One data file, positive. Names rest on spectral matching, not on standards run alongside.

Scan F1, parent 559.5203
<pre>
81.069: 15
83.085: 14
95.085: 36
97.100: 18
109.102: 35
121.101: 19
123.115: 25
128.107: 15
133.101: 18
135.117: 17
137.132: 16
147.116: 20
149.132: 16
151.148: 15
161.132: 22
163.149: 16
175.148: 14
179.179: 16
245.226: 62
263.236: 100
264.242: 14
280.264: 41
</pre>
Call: Ion formula C36H67N2O2+; adduct and structure open. Eluted at 457 s.
Peak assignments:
  280.264: C18H34NO+
  263.236: C18H31O+
  245.226: C18H29+
  179.179: C13H23+
  175.148: C13H19+
  161.132: C12H17+
  151.148: C11H19+
  149.132: C11H17+
  147.116: C11H15+
  137.132: C10H17+
  135.117: C10H15+
  133.101: C10H13+
  128.107: C7H14NO+
  121.101: C9H13+
  109.102: C8H13+
  97.100: C7H13+
  95.085: C7H11+
  83.085: C6H11+
  81.069: C6H9+

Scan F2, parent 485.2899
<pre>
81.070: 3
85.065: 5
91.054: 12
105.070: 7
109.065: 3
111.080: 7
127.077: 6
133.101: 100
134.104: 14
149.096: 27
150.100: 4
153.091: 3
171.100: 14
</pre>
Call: C29H40O6, [M+H]+: CCCc1ccc(C2OC(C(O)CO)C3OC(c4ccc(CCC)cc4)OC(CCC)C3O2)cc1 or an isomer (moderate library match). Eluted at 461 s.
Peak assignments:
  153.091: C9H13O2+
  149.096: C10H13O+
  133.101: C10H13+
  111.080: C7H11O+
  105.070: C8H9+
  91.054: C7H7+

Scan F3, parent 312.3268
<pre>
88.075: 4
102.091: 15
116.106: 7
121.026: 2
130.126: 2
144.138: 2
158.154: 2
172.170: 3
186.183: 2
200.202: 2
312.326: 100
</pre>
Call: Likely formula C20H41NO ([M+H]+, ion C20H42NO+). Eluted at 557 s.
Peak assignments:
  312.326: C20H42NO+ precursor
  172.170: C10H22NO+ (C10H20 lost)
  158.154: C9H20NO+ (C11H22 lost)
  144.138: C8H18NO+ (C12H24 lost)
  116.106: C6H14NO+ (C14H28 lost)
  102.091: C5H12NO+
  88.075: C4H10NO+

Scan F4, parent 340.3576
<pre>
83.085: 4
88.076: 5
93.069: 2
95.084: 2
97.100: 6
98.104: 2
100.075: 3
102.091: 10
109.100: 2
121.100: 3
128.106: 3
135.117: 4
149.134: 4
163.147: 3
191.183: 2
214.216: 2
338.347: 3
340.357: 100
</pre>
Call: Likely formula C22H45NO ([M+H]+, ion C22H46NO+). Eluted at 595 s.
Candidates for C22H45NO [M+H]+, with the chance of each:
  Docosanamide, CCCCCCCCCCCCCCCCCCCCCC(N)=O, p=44%
  something else, p=56%
Peak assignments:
  340.357: C22H46NO+ precursor
  214.216: C13H28NO+ (C9H18 lost)
  163.147: C12H19+ (C10H27NO lost)
  135.117: C10H15+
  128.106: C7H14NO+
  121.100: C9H13+
  109.100: C8H13+
  102.091: C5H12NO+
  100.075: C5H10NO+
  97.100: C7H13+
  93.069: C7H9+
  88.076: C4H10NO+
  83.085: C6H11+

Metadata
Source given for the study: Marine Sediment
Mass spectrometer: impact
Study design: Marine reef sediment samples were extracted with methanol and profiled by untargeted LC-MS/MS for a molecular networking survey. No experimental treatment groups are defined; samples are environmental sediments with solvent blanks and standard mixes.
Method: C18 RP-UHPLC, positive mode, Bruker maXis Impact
Extract: 50% methanol
Material: marine reef sediment
Project: SEED Sediment Samples Dec 2018
